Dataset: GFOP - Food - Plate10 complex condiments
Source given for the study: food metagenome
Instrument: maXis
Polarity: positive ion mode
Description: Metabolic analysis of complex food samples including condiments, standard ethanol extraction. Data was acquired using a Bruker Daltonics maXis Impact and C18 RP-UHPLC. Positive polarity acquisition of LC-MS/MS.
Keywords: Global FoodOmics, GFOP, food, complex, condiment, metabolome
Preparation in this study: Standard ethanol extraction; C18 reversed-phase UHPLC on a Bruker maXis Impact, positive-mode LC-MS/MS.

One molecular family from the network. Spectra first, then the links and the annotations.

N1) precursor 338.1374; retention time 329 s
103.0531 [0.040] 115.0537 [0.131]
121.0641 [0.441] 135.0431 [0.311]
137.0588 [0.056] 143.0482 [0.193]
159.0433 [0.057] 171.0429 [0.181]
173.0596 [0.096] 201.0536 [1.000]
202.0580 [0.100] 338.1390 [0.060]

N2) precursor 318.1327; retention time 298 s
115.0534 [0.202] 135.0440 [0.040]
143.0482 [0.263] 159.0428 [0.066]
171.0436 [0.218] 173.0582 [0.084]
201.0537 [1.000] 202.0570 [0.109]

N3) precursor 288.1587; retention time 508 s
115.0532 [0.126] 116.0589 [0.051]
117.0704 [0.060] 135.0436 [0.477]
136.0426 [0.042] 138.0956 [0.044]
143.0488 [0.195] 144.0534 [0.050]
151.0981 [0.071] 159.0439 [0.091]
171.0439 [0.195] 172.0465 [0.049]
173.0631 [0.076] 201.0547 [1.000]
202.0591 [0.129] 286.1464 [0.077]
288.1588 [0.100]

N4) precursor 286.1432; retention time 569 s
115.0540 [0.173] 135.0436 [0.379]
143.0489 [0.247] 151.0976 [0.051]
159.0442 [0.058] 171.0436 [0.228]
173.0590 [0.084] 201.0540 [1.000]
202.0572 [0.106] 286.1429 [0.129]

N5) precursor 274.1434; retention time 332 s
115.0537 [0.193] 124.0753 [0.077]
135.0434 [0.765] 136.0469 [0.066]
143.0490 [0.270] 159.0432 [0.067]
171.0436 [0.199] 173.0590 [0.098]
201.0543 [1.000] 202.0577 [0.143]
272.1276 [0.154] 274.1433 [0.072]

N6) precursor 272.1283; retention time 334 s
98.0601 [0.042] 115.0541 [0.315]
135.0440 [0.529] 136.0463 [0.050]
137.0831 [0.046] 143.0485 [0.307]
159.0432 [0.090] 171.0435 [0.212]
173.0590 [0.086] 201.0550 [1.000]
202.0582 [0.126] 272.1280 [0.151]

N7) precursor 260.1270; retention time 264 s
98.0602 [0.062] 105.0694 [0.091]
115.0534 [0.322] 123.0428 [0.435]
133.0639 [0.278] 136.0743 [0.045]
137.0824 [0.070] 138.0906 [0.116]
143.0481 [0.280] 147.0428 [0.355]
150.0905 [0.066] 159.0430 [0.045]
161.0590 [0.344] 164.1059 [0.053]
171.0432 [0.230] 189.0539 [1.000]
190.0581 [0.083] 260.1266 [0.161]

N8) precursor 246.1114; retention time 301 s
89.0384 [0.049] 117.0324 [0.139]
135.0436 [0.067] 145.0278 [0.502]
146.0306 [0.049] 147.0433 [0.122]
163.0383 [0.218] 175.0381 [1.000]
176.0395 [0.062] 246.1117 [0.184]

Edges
N6 to N4: +14.0150, +CH2
N6 to N5: +2.0152, +H2
N7 to N6: +12.0012, +C
N8 to N6: +26.0168, +C2H2
N4 to N3: +2.0154, +H2
N4 to N2: +31.9895, +O2
N4 to N1: +51.9942, +C3O

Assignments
N6: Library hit: Piperyline; C16H17NO3; [M+H]+; O=C(C=CC=Cc1ccc2c(c1)OCO2)N1CCCC1. Compound class: Benzodioxoles.
N4: [M+H]+, C17H19NO3, O=C(C=CC=Cc1ccc2c(c1)OCO2)N1CCCCC1, Piperine [level 2]. (Alkaloids and derivatives)
N5: [M+H]+ of Piperlonguminine (C16H19NO3); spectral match. CC(C)CNC(=O)C=CC=Cc1ccc2c(c1)OCO2. Belongs to Benzodioxoles.
N7: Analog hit: Piperyline | O=C(C=CC=Cc1ccc2c(c1)OCO2)N1CCCC1 | [M+H]+ | delta -12.0000 | -C. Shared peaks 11, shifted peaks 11. Ion C15H18NO3+, neutral C15H17NO3. The formula is firmer than the structure.
N8: Ion formula C14H16NO3+; adduct and structure open. Likely class: Benzodioxoles.
N3: Ion formula C17H22NO3+; adduct and structure open. Likely class: Benzodioxoles.
N2: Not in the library, but it fragments like Piperyline (O=C(C=CC=Cc1ccc2c(c1)OCO2)N1CCCC1) offset by +46.0055 = +CH2O2. 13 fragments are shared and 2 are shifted. That gives C17H19NO5 ([M+H]+).
N1: Fragments: 201.0536 C12H9O3+, 143.0482 C10H7O+, 121.0641 C8H9O+. Ion formula C20H20NO4+; adduct and structure open. Likely class: Benzodioxoles.
